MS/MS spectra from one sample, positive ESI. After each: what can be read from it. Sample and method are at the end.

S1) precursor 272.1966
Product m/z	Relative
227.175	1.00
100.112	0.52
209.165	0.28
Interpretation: Tentative composition C13H26N3O3+. Class: Carboxylic acids and derivatives. It comes off at 183 s.
Annotated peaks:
  227.175 = C12H23N2O2+ loss of CH3NO
  209.165 = C12H21N2O+ loss of CH5NO2
  100.112 = C6H14N+

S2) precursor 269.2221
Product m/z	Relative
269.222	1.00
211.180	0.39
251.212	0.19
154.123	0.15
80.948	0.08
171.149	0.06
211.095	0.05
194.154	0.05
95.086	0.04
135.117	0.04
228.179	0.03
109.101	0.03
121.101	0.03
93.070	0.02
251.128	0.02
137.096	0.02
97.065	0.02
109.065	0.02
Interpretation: Tentative composition C15H29N2O2+. It comes off at 185 s.
Annotated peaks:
  269.222 = precursor
  251.212 = C15H27N2O+ loss of H2O
  211.180 = C12H23N2O+ loss of C3H6O
  194.154 = C12H20NO+ loss of C3H9NO
  171.149 = C9H19N2O+ loss of C6H10O
  154.123 = C9H16NO+
  137.096 = C9H13O+
  135.117 = C10H15+
  121.101 = C9H13+
  109.101 = C8H13+
  109.065 = C7H9O+
  97.065 = C6H9O+
  95.086 = C7H11+
  93.070 = C7H9+

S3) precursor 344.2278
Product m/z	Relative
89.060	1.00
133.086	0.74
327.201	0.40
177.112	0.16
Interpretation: C14H30O8, seen as [M+NH4]+; assigned to heptaethylene glycol, OCCOCCOCCOCCOCCOCCOCCO. Class: Organooxygen compounds. It comes off at 198 s.
Annotated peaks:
  327.201 = C14H31O8+ loss of NH3
  177.112 = C8H17O4+ (piece *CCOCCOCCOCCO)
  133.086 = C6H13O3+ (piece *CCOCCOCCO)
  89.060 = C4H9O2+ (piece *CCOCCO)
Structure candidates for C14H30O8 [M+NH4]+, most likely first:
  heptaethylene glycol, OCCOCCOCCOCCOCCOCCOCCO, p=96%
  something else, p=4%

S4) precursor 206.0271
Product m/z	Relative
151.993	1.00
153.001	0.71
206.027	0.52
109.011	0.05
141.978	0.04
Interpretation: Tentative composition C10H8NO2S+. Another ion of the same compound would help confirm this. It comes off at 160 s.
Annotated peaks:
  206.027 = precursor
  153.001 = C7H5O2S+ loss of C3H3N
  151.993 = C7H4O2S+•
  109.011 = C6H5S+ loss of C4H3NO2

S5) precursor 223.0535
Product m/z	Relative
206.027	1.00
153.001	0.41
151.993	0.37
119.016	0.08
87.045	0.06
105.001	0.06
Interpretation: Ion C10H11N2O2S+, likely [M+H]+ of C10H10N2O2S; structure open. It comes off at 162 s.
Annotated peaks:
  206.027 = C10H8NO2S+ loss of NH3
  153.001 = C7H5O2S+ loss of C3H6N2
  151.993 = C7H4O2S+•
  119.016 = C4H7O2S+
  105.001 = C3H5O2S+
  87.045 = C4H7O2+

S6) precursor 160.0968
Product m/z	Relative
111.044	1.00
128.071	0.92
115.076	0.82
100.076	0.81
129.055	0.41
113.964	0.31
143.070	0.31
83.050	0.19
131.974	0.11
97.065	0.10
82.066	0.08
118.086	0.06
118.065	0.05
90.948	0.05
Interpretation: Ion C7H14NO3+, likely [M+H]+ of C7H13NO3; structure open. Class: Fatty Acyls. It comes off at 150 s.
Annotated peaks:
  143.070 = C7H11O3+ loss of NH3
  129.055 = C6H9O3+ loss of CH5N
  128.071 = C6H10NO2+ loss of CH4O
  118.086 = C5H12NO2+ loss of C2H2O
  115.076 = C6H11O2+ loss of CH3NO
  111.044 = C6H7O2+ loss of CH7NO
  100.076 = C5H10NO+ loss of C2H4O2
  97.065 = C6H9O+ loss of CH5NO2
  83.050 = C5H7O+ loss of C2H7NO2
  82.066 = C5H8N+ loss of C2H6O3

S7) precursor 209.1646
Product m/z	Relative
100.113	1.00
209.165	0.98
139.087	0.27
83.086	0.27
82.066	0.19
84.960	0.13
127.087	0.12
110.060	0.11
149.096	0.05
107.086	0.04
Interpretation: The ion is C12H21N2O+. It comes off at 187 s.
Annotated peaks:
  209.165 = precursor
  149.096 = C10H13O+ loss of C2H8N2
  139.087 = C7H11N2O+ loss of C5H10
  127.087 = C6H11N2O+ loss of C6H10
  110.060 = C6H8NO+ loss of C6H13N
  107.086 = C8H11+
  100.113 = C6H14N+
  83.086 = C6H11+
  82.066 = C5H8N+

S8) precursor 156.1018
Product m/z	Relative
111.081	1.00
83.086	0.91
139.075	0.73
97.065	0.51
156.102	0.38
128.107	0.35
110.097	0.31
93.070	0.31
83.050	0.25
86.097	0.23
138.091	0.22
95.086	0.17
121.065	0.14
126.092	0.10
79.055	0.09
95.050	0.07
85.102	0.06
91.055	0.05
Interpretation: The ion is C8H14NO2+. It comes off at 181 s.
Annotated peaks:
  156.102 = precursor
  139.075 = C8H11O2+ loss of NH3
  138.091 = C8H12NO+ loss of H2O
  128.107 = C7H14NO+ loss of CO
  126.092 = C7H12NO+ loss of CH2O
  121.065 = C8H9O+ loss of H2O + NH3
  111.081 = C7H11O+ loss of CH3NO
  110.097 = C7H12N+ loss of CH2O2
  97.065 = C6H9O+ loss of C2H5NO
  95.086 = C7H11+ loss of CH3NO2
  95.050 = C6H7O+ loss of C2H7NO
  93.070 = C7H9+ loss of CH5NO2
  91.055 = C7H7+ loss of CH7NO2
  86.097 = C5H12N+ loss of C3H2O2
  85.102 = C6H13+ loss of C2HNO2
  83.086 = C6H11+ loss of C2H3NO2
  83.050 = C5H7O+ loss of C3H7NO
  79.055 = C6H7+ loss of C2H7NO2

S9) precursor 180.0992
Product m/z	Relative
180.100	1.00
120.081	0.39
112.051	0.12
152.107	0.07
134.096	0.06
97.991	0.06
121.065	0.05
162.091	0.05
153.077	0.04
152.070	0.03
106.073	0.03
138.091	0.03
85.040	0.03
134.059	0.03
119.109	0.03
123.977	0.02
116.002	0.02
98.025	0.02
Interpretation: The ion is C8H15NNaO2+. Another ion of the same compound would help confirm this. It comes off at 185 s.
Annotated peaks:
  180.100 = precursor
  138.091 = C8H12NO+ loss of H3NaO
  121.065 = C8H9O+ loss of H6NNaO
  120.081 = C8H10N+ loss of H5NaO2

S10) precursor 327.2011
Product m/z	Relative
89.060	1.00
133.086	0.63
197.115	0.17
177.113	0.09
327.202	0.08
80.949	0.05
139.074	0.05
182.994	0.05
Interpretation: C14H30O8, seen as [M+H]+; assigned to heptaethylene glycol, OCCOCCOCCOCCOCCOCCOCCO. Class: Organooxygen compounds. It comes off at 195 s.
Annotated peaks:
  327.202 = precursor
  177.113 = C8H17O4+ (piece *CCOCCOCCOCCO)
  133.086 = C6H13O3+ (piece *CCOCCOCCO)
  89.060 = C4H9O2+ (piece *CCOCCO)
Structure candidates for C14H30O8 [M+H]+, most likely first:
  heptaethylene glycol, OCCOCCOCCOCCOCCOCCOCCO, p=96%
  something else, p=4%

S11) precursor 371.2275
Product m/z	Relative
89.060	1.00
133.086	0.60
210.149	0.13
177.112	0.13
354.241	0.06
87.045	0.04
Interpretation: C16H34O9, seen as [M+H]+; assigned to Octaethylene glycol, OCCOCCOCCOCCOCCOCCOCCOCCO. Class: Organooxygen compounds. It comes off at 213 s.
Annotated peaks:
  177.112 = C8H17O4+ (piece *CCOCCOCCOCCO)
  133.086 = C6H13O3+ (piece *CCOCCOCCO)
  89.060 = C4H9O2+ (piece *CCOCCO)
  87.045 = C4H7O2+
Structure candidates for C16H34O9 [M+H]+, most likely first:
  Octaethylene glycol, OCCOCCOCCOCCOCCOCCOCCOCCO, p=91%
  something else, p=9%

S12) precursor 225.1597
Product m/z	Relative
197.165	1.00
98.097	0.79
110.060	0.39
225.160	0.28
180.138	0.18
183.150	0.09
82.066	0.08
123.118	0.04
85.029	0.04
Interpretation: The ion is C12H21N2O2+. It comes off at 201 s.
Annotated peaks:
  225.160 = precursor
  197.165 = C11H21N2O+ loss of CO
  183.150 = C10H19N2O+ loss of C2H2O
  180.138 = C11H18NO+ loss of CH3NO
  123.118 = C9H15+
  110.060 = C6H8NO+
  98.097 = C6H12N+
  85.029 = C4H5O2+
  82.066 = C5H8N+

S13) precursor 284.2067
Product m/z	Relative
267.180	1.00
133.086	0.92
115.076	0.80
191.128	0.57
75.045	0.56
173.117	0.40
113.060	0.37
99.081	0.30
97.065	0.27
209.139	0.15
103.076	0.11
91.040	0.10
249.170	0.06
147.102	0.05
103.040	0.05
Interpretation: Ion C12H30NO6+, likely [M+NH4]+ of C12H26O6; structure open. It comes off at 202 s.
Annotated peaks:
  267.180 = C12H27O6+ loss of NH3
  249.170 = C12H25O5+ loss of H2O + NH3
  209.139 = C9H21O5+ loss of C3H9NO
  191.128 = C9H19O4+ loss of C3H11NO2
  173.117 = C9H17O3+
  147.102 = C7H15O3+
  133.086 = C6H13O3+
  115.076 = C6H11O2+
  113.060 = C6H9O2+
  103.076 = C5H11O2+
  103.040 = C4H7O3+
  99.081 = C6H11O+
  97.065 = C6H9O+
  91.040 = C3H7O3+
  75.045 = C3H7O2+
Structure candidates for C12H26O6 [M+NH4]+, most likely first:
  3-[2,3-bis(3-hydroxypropoxy)propoxy]propan-1-ol, OCCCOCC(COCCCO)OCCCO, p=23%
  1-[2,3-bis(2-hydroxypropoxy)propoxy]propan-2-ol, CC(O)COCC(COCC(C)O)OCC(C)O, p=10%
  something else, p=67%

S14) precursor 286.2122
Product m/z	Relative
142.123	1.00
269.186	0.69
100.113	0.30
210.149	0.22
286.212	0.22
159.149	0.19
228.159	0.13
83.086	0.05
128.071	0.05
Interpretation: Ion C14H28N3O3+, likely [M+H]+ of C14H27N3O3; structure open. It comes off at 193 s.
Annotated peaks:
  286.212 = precursor
  269.186 = C14H25N2O3+ loss of NH3
  228.159 = C12H22NO3+ loss of C2H6N2
  210.149 = C12H20NO2+ loss of C2H8N2O
  159.149 = C8H19N2O+
  142.123 = C8H16NO+
  128.071 = C6H10NO2+
  100.113 = C6H14N+
  83.086 = C6H11+
Structure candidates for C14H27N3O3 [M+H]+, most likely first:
  CC(=O)NCCCCCCNC(=O)CCCCC(N)=O (in silico), p=19%
  something else, p=81%

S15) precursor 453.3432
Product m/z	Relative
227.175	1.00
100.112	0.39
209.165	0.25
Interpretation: The ion is C24H45N4O4+. It comes off at 172 s.
Annotated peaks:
  227.175 = C12H23N2O2+
  209.165 = C12H21N2O+
  100.112 = C6H14N+

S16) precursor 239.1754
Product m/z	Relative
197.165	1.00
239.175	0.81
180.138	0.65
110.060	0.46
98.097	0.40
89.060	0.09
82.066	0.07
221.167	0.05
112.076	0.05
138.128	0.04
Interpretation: Tentative composition C13H23N2O2+. It comes off at 212 s.
Annotated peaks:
  239.175 = precursor
  197.165 = C11H21N2O+ loss of C2H2O
  180.138 = C11H18NO+ loss of C2H5NO
  138.128 = C9H16N+
  112.076 = C6H10NO+
  110.060 = C6H8NO+
  98.097 = C6H12N+
  82.066 = C5H8N+

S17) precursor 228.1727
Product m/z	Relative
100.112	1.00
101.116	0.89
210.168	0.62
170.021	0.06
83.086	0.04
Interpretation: Not annotated. It comes off at 190 s.

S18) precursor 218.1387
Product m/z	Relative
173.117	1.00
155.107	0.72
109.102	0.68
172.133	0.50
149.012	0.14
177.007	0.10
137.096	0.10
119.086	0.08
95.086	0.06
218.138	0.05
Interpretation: The ion is C10H20NO4+. It comes off at 210 s.
Annotated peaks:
  218.138 = precursor
  173.117 = C9H17O3+ loss of CH3NO
  172.133 = C9H18NO2+ loss of CH2O2
  155.107 = C9H15O2+ loss of CH5NO2
  137.096 = C9H13O+ loss of CH7NO3
  119.086 = C9H11+ loss of CH9NO4
  109.102 = C8H13+
  95.086 = C7H11+

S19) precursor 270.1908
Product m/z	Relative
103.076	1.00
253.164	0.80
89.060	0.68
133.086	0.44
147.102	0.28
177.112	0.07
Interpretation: C11H24O6, seen as [M+NH4]+; assigned to 2,5,8,11,14-Pentaoxahexadecan-16-ol, COCCOCCOCCOCCOCCO. Class: Organooxygen compounds. It comes off at 195 s.
Annotated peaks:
  253.164 = C11H25O6+ loss of NH3
  177.112 = C8H17O4+ loss of C3H11NO2
  147.102 = C7H15O3+ (piece *CCOCCOCCOC)
  133.086 = C6H13O3+
  103.076 = C5H11O2+ (piece *CCOCCOC)
  89.060 = C4H9O2+
Structure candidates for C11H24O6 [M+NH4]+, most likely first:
  2,5,8,11,14-Pentaoxahexadecan-16-ol, COCCOCCOCCOCCOCCO, p=95%
  something else, p=5%

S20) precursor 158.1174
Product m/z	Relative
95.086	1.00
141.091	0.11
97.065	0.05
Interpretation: The ion is C8H16NO2+. It comes off at 181 s.
Annotated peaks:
  141.091 = C8H13O2+ loss of NH3
  97.065 = C6H9O+ loss of C2H7NO
  95.086 = C7H11+ loss of CH5NO2

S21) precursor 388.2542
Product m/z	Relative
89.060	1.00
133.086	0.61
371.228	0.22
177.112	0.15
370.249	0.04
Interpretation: [M+NH4]+ of C16H34O9: Octaethylene glycol, OCCOCCOCCOCCOCCOCCOCCOCCO, or an isomer much like it. Class: Organooxygen compounds. It comes off at 212 s.
Annotated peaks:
  371.228 = C16H35O9+ loss of NH3
  177.112 = C8H17O4+
  133.086 = C6H13O3+
  89.060 = C4H9O2+
Structure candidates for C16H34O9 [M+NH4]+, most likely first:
  Octaethylene glycol, OCCOCCOCCOCCOCCOCCOCCOCCO, p=45%
  something else, p=55%

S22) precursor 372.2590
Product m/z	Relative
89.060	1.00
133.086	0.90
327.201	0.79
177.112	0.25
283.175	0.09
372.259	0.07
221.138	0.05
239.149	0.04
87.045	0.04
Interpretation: Ion C16H38NO8+, likely [M+NH4]+ of C16H34O8; structure open. Class: Organooxygen compounds. It comes off at 196 s.
Annotated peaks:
  372.259 = precursor
  327.201 = C14H31O8+ loss of C2H7N
  239.149 = C10H23O6+
  177.112 = C8H17O4+
  133.086 = C6H13O3+
  89.060 = C4H9O2+
  87.045 = C4H7O2+
Structure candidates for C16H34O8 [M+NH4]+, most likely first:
  CCOCCOCCOCCOCCOCCOCCOCCO, p=20%
  something else, p=80%

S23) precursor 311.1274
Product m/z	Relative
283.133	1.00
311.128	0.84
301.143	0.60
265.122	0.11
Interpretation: The ion is C19H19O4+. It comes off at 172 s.
Annotated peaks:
  311.128 = precursor
  283.133 = C18H19O3+ loss of CO
  265.122 = C18H17O2+ loss of CH2O2

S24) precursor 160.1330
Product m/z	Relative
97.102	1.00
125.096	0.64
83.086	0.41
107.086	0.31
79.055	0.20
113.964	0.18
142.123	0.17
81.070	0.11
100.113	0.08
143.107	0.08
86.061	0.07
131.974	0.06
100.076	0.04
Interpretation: The ion is C8H18NO2+. It comes off at 186 s.
Annotated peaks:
  143.107 = C8H15O2+ loss of NH3
  142.123 = C8H16NO+ loss of H2O
  125.096 = C8H13O+ loss of H2O + NH3
  107.086 = C8H11+ loss of 2 H2O + NH3
  100.113 = C6H14N+ loss of C2H4O2
  100.076 = C5H10NO+ loss of C3H8O
  97.102 = C7H13+ loss of CH5NO2
  86.061 = C4H8NO+ loss of C4H10O
  83.086 = C6H11+ loss of C2H7NO2
  81.070 = C6H9+ loss of C2H9NO2
  79.055 = C6H7+ loss of C2H11NO2

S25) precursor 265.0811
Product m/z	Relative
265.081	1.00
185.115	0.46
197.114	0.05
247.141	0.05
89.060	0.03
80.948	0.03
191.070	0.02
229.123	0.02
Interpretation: Ion C8H19NaO6P+, likely [M+Na]+ of C8H19O6P; structure open. Class: Organic phosphoric acids and derivatives. It comes off at 199 s.
Annotated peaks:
  265.081 = precursor
  185.115 = C8H18NaO3+ loss of HPO3
  89.060 = C4H9O2+
Structure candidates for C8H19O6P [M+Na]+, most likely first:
  2-(2-butoxyethoxy)ethyl dihydrogen phosphate, CCCCOCCOCCOP(=O)(O)O, p=37%
  something else, p=63%

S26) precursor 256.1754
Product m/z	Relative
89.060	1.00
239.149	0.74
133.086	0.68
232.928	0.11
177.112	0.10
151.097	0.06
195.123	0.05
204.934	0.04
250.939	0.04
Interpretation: C10H22O6, seen as [M+NH4]+; assigned to pentaethylene glycol, OCCOCCOCCOCCOCCO. Class: Organooxygen compounds. It comes off at 143 s.
Annotated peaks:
  239.149 = C10H23O6+ loss of NH3
  195.123 = C8H19O5+ (piece *OCCOCCOCCOCCO)
  177.112 = C8H17O4+ (piece *CCOCCOCCOCCO)
  151.097 = C6H15O4+ (piece *OCCOCCOCCO)
  133.086 = C6H13O3+ (piece *CCOCCOCCO)
  89.060 = C4H9O2+ (piece *CCOCCO)
Structure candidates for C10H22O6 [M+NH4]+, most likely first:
  pentaethylene glycol, OCCOCCOCCOCCOCCO, p=91%
  something else, p=9%

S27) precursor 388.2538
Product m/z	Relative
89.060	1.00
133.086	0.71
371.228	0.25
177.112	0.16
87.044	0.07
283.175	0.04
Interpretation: [M+NH4]+ of C16H34O9: Octaethylene glycol, OCCOCCOCCOCCOCCOCCOCCOCCO, or an isomer much like it. Class: Organooxygen compounds. It comes off at 190 s.
Annotated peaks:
  371.228 = C16H35O9+ loss of NH3
  283.175 = C12H27O7+
  177.112 = C8H17O4+
  133.086 = C6H13O3+
  89.060 = C4H9O2+
  87.044 = C4H7O2+
Structure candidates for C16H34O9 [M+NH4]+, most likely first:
  Octaethylene glycol, OCCOCCOCCOCCOCCOCCOCCOCCO, p=45%
  something else, p=55%

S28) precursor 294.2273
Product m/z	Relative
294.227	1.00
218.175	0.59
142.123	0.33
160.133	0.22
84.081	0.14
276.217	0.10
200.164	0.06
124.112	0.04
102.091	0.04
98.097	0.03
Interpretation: Ion C14H32NO5+, likely [M+H]+ of C14H31NO5; structure open. It comes off at 147 s.
Annotated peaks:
  294.227 = precursor
  276.217 = C14H30NO4+ loss of H2O
  218.175 = C11H24NO3+ loss of C3H8O2
  200.164 = C11H22NO2+ loss of C3H10O3
  160.133 = C8H18NO2+
  142.123 = C8H16NO+
  124.112 = C8H14N+
  102.091 = C5H12NO+
  98.097 = C6H12N+
  84.081 = C5H10N+
Structure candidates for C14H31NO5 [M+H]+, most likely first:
  CC(O)COCCN(CC(C)O)CC(C)OCC(C)O, p=19%
  something else, p=81%

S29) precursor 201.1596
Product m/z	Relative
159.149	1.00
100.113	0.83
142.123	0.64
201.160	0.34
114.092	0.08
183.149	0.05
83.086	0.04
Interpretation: Putatively N,n'-diacetyl-1,6-diaminohexane (C10H20N2O2, [M+H]+): O=C(C)NCCCCCCNC(C)=O A positional isomer or stereoisomer could give the same spectrum. Belongs to Organic acids and derivatives > Carboxylic acids and derivatives. It comes off at 182 s.
Annotated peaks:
  201.160 = precursor
  183.149 = C10H19N2O+ loss of H2O
  159.149 = C8H19N2O+ loss of C2H2O
  142.123 = C8H16NO+ (piece *CCCCCCNC(C)=O)
  100.113 = C6H14N+
  83.086 = C6H11+

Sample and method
Source given for the study: environmental samples
Instrument: Q Exactive
Preparation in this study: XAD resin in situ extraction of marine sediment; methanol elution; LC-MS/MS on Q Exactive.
Run details: material: marine sediment; extract: XAD resin in situ extraction
Study: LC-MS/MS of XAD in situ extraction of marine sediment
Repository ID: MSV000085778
